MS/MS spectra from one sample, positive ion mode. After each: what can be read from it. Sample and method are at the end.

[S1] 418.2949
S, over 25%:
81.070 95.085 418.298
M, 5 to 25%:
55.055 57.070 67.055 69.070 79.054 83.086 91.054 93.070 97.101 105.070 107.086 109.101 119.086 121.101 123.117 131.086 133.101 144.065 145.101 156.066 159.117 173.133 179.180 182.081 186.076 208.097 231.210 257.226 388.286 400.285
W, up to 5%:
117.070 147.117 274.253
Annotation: The ion is C25H40NO4+. Confidence 0.91. It comes off at 6.6 min.
Assigned peaks: 55.055 C4H7+ | 57.070 C4H9+ | 67.055 C5H7+ | 69.070 C5H9+ | 79.054 C6H7+ | 81.070 C6H9+ | 83.086 C6H11+ | 91.054 C7H7+ | 93.070 C7H9+ | 95.085 C7H11+ | 97.101 C7H13+ | 105.070 C8H9+ | 107.086 C8H11+ | 109.101 C8H13+ | 117.070 C9H9+ | 119.086 C9H11+ | 121.101 C9H13+ | 123.117 C9H15+ | 131.086 C10H11+ | 133.101 C10H13+ | 144.065 C6H10NO3+ | 145.101 C11H13+ | 147.117 C11H15+ | 156.066 C7H10NO3+ | 159.117 C12H15+ | 173.133 C13H17+ | 179.180 C13H23+ | 182.081 C9H12NO3+ | 186.076 C8H12NO4+ | 208.097 C11H14NO3+ | 231.210 C17H27+ (loss of C8H13NO4) | 257.226 C19H29+ (loss of C6H11NO4) | 274.253 C19H32N+ (loss of C6H8O4) | 400.285 C25H38NO3+ (loss of H2O) | 418.298 C25H40NO4+ precursor

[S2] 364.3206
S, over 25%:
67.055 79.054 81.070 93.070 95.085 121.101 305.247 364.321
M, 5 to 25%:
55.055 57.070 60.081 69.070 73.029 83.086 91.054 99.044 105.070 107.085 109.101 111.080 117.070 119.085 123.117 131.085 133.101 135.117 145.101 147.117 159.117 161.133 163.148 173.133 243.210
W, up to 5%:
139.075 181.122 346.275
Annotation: C23H42NO2+; most likely C23H42NO2 as [M]+. No structure assigned. Likely class: Organonitrogen compounds. Confidence 0.84. It comes off at 6.6 min.
Assigned peaks: 55.055 C4H7+ | 57.070 C4H9+ | 60.081 C3H10N+ | 67.055 C5H7+ | 69.070 C5H9+ | 73.029 C3H5O2+ | 79.054 C6H7+ | 81.070 C6H9+ | 83.086 C6H11+ | 91.054 C7H7+ | 93.070 C7H9+ | 95.085 C7H11+ | 99.044 C5H7O2+ | 105.070 C8H9+ | 107.085 C8H11+ | 109.101 C8H13+ | 111.080 C7H11O+ | 117.070 C9H9+ | 119.085 C9H11+ | 121.101 C9H13+ | 123.117 C9H15+ | 131.085 C10H11+ | 133.101 C10H13+ | 135.117 C10H15+ | 139.075 C8H11O2+ | 145.101 C11H13+ | 147.117 C11H15+ | 159.117 C12H15+ | 161.133 C12H17+ | 163.148 C12H19+ | 173.133 C13H17+ (loss of C10H25NO2) | 181.122 C11H17O2+ (loss of C12H25N) | 305.247 C20H33O2+ (loss of C3H9N) | 364.321 C23H42NO2+ precursor

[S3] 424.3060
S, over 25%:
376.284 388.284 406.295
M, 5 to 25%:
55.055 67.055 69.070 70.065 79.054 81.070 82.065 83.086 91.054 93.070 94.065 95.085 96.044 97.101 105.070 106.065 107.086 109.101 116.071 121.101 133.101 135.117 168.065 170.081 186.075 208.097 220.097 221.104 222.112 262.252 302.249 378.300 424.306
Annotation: The ion is C24H42NO5+. Confidence 0.97. It comes off at 6.4 min.
Assigned peaks: 55.055 C4H7+ | 67.055 C5H7+ | 69.070 C5H9+ | 70.065 C4H8N+ | 79.054 C6H7+ | 81.070 C6H9+ | 82.065 C5H8N+ | 83.086 C6H11+ | 91.054 C7H7+ | 93.070 C7H9+ | 94.065 C6H8N+ | 95.085 C7H11+ | 96.044 C5H6NO+ | 97.101 C7H13+ | 105.070 C8H9+ | 106.065 C7H8N+ | 107.086 C8H11+ | 109.101 C8H13+ | 116.071 C5H10NO2+ | 121.101 C9H13+ | 133.101 C10H13+ | 135.117 C10H15+ | 168.065 C8H10NO3+ | 170.081 C8H12NO3+ | 186.075 C8H12NO4+ | 208.097 C11H14NO3+ | 220.097 C12H14NO3+ | 221.104 C12H15NO3+• | 222.112 C12H16NO3+ | 262.252 C18H32N+ (loss of C6H10O5) | 302.249 C20H32NO+ (loss of C4H10O4) | 376.284 C23H38NO3+ (loss of CH4O2) | 378.300 C23H40NO3+ (loss of CH2O2) | 388.284 C24H38NO3+ (loss of 2 H2O) | 406.295 C24H40NO4+ (loss of H2O) | 424.306 C24H42NO5+ precursor

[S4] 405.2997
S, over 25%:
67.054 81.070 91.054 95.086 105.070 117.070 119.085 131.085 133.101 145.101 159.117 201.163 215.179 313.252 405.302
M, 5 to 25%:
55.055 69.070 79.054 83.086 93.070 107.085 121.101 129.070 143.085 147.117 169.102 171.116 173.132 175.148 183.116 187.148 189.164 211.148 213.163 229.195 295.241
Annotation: No annotation. It comes off at 6.7 min.

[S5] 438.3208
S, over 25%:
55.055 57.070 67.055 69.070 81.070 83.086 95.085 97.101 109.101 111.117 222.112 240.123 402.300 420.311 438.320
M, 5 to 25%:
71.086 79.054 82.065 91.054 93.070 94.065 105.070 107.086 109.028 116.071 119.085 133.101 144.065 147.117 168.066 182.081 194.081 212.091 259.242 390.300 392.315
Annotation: The ion is C25H44NO5+. Confidence 0.98. It comes off at 6.8 min.
Assigned peaks: 55.055 C4H7+ | 57.070 C4H9+ | 67.055 C5H7+ | 69.070 C5H9+ | 71.086 C5H11+ | 79.054 C6H7+ | 81.070 C6H9+ | 82.065 C5H8N+ | 83.086 C6H11+ | 91.054 C7H7+ | 93.070 C7H9+ | 94.065 C6H8N+ | 95.085 C7H11+ | 97.101 C7H13+ | 105.070 C8H9+ | 107.086 C8H11+ | 109.028 C6H5O2+ | 109.101 C8H13+ | 111.117 C8H15+ | 116.071 C5H10NO2+ | 119.085 C9H11+ | 133.101 C10H13+ | 144.065 C6H10NO3+ | 147.117 C11H15+ | 168.066 C8H10NO3+ | 182.081 C9H12NO3+ | 194.081 C10H12NO3+ | 212.091 C10H14NO4+ | 222.112 C12H16NO3+ | 240.123 C12H18NO4+ (loss of C13H26O) | 259.242 C19H31+ (loss of C6H13NO5) | 390.300 C24H40NO3+ (loss of CH4O2) | 392.315 C24H42NO3+ (loss of CH2O2) | 402.300 C25H40NO3+ (loss of 2 H2O) | 420.311 C25H42NO4+ (loss of H2O) | 438.320 C25H44NO5+ precursor

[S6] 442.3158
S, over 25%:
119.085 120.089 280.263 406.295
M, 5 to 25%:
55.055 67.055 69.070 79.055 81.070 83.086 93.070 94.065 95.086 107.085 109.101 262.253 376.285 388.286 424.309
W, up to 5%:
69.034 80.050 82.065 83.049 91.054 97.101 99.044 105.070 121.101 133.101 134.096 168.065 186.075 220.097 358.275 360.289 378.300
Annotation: The ion is C24H44NO6+. Confidence 0.97. It comes off at 6.5 min.
Assigned peaks: 55.055 C4H7+ | 67.055 C5H7+ | 69.070 C5H9+ | 79.055 C6H7+ | 81.070 C6H9+ | 83.086 C6H11+ | 91.054 C7H7+ | 93.070 C7H9+ | 94.065 C6H8N+ | 95.086 C7H11+ | 99.044 C5H7O2+ | 107.085 C8H11+ | 109.101 C8H13+ | 119.085 C9H11+ | 121.101 C9H13+ | 168.065 C8H10NO3+ | 220.097 C12H14NO3+ | 262.253 C18H32N+ (loss of C6H12O6) | 280.263 C18H34NO+ (loss of C6H10O5) | 376.285 C23H38NO3+ (loss of CH6O3) | 378.300 C23H40NO3+ (loss of CH2O2 + H2O) | 406.295 C24H40NO4+ (loss of 2 H2O)

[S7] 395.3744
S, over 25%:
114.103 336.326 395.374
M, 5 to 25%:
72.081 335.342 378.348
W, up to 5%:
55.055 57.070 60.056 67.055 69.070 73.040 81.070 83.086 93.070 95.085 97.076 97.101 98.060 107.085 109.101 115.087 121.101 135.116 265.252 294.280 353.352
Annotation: C23H47N4O+; most likely C23H46N4O as [M+H]+. No structure assigned. Likely class: Fatty Acyls. Confidence 0.97. It comes off at 6.8 min.
Assigned peaks: 69.070 C5H9+ | 72.081 C4H10N+ | 81.070 C6H9+ | 83.086 C6H11+ | 95.085 C7H11+ | 97.076 C5H9N2+ | 109.101 C8H13+ | 114.103 C5H12N3+ | 115.087 C5H11N2O+ | 135.116 C10H15+ | 335.342 C22H43N2+ (loss of CH4N2O) | 336.326 C22H42NO+ (loss of CH5N3) | 353.352 C22H45N2O+ (loss of CH2N2) | 378.348 C23H44N3O+ (loss of NH3) | 395.374 C23H47N4O+ precursor

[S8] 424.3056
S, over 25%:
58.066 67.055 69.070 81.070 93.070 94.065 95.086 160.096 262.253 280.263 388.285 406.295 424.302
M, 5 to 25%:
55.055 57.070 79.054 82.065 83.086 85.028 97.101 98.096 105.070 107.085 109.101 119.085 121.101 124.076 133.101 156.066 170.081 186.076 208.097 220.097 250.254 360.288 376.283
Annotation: No confident match or formula. It comes off at 6.8 min.

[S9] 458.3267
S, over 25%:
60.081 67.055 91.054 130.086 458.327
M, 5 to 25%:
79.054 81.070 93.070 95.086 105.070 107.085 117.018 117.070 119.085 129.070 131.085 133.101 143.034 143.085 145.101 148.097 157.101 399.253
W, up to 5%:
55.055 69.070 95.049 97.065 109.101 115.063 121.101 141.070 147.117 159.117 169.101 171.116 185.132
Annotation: The ion is C28H44NO4+. Confidence 1.00. It comes off at 6.4 min.
Assigned peaks: 55.055 C4H7+ | 60.081 C3H10N+ | 67.055 C5H7+ | 69.070 C5H9+ | 79.054 C6H7+ | 81.070 C6H9+ | 91.054 C7H7+ | 93.070 C7H9+ | 95.086 C7H11+ | 105.070 C8H9+ | 107.085 C8H11+ | 117.018 C4H5O4+ | 117.070 C9H9+ | 119.085 C9H11+ | 121.101 C9H13+ | 129.070 C10H9+ | 130.086 C6H12NO2+ | 131.085 C10H11+ | 133.101 C10H13+ | 143.034 C6H7O4+ | 143.085 C11H11+ | 145.101 C11H13+ | 148.097 C6H14NO3+ | 157.101 C12H13+ | 159.117 C12H15+ | 399.253 C25H35O4+ (loss of C3H9N) | 458.327 C28H44NO4+ precursor

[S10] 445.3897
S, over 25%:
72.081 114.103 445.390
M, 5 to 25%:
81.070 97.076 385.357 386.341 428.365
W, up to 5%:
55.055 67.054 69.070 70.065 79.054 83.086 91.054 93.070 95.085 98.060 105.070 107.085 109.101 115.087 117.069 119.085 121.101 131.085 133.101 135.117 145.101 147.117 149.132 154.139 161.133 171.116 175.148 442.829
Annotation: C27H49N4O+; most likely C27H48N4O as [M+H]+. No structure assigned. Confidence 0.91. It comes off at 6.9 min.
Assigned peaks: 55.055 C4H7+ | 67.054 C5H7+ | 69.070 C5H9+ | 72.081 C4H10N+ | 79.054 C6H7+ | 81.070 C6H9+ | 83.086 C6H11+ | 91.054 C7H7+ | 93.070 C7H9+ | 95.085 C7H11+ | 97.076 C5H9N2+ | 98.060 C5H8NO+ | 105.070 C8H9+ | 107.085 C8H11+ | 114.103 C5H12N3+ | 115.087 C5H11N2O+ | 119.085 C9H11+ | 121.101 C9H13+ | 131.085 C10H11+ | 133.101 C10H13+ | 135.117 C10H15+ | 145.101 C11H13+ | 385.357 C26H45N2+ (loss of CH4N2O) | 386.341 C26H44NO+ (loss of CH5N3) | 445.390 C27H49N4O+ precursor

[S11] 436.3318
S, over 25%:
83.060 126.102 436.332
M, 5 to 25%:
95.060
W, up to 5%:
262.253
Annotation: The ion is C28H42N3O+. Confidence 0.90. It comes off at 6.4 min.
Candidates for C28H41N3O [M+H]+, with the chance of each: CC1=C2CC3C(CCC4Cc5[nH]ncc5CC43C)C2CCC12OC1CC(C)CNC1C2C (12%) | CC1=C2CC3C(CCC4c5cn[nH]c5CCC43C)C2CCC12OC1CC(C)CNC1C2C (3%) | something else (85%)
Assigned peaks: 83.060 C4H7N2+ | 95.060 C5H7N2+ | 126.102 C6H12N3+ | 436.332 C28H42N3O+ precursor

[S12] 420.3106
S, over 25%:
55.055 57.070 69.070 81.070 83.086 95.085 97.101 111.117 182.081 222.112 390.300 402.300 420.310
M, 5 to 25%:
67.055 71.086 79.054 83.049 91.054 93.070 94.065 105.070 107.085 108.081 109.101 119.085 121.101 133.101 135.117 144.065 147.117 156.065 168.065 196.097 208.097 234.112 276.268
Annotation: The ion is C25H42NO4+. Confidence 0.98. It comes off at 6.8 min.
Assigned peaks: 55.055 C4H7+ | 57.070 C4H9+ | 67.055 C5H7+ | 69.070 C5H9+ | 71.086 C5H11+ | 79.054 C6H7+ | 81.070 C6H9+ | 83.049 C5H7O+ | 83.086 C6H11+ | 91.054 C7H7+ | 93.070 C7H9+ | 94.065 C6H8N+ | 95.085 C7H11+ | 97.101 C7H13+ | 105.070 C8H9+ | 107.085 C8H11+ | 108.081 C7H10N+ | 109.101 C8H13+ | 111.117 C8H15+ | 119.085 C9H11+ | 121.101 C9H13+ | 133.101 C10H13+ | 135.117 C10H15+ | 144.065 C6H10NO3+ | 147.117 C11H15+ | 156.065 C7H10NO3+ | 168.065 C8H10NO3+ | 182.081 C9H12NO3+ | 196.097 C10H14NO3+ | 208.097 C11H14NO3+ | 222.112 C12H16NO3+ (loss of C13H26O) | 234.112 C13H16NO3+ (loss of C12H26O) | 276.268 C19H34N+ (loss of C6H8O4) | 390.300 C24H40NO3+ (loss of CH2O) | 402.300 C25H40NO3+ (loss of H2O) | 420.310 C25H42NO4+ precursor

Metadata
Source given for the study: environmental samples
Instrument: Q Exactive
Method: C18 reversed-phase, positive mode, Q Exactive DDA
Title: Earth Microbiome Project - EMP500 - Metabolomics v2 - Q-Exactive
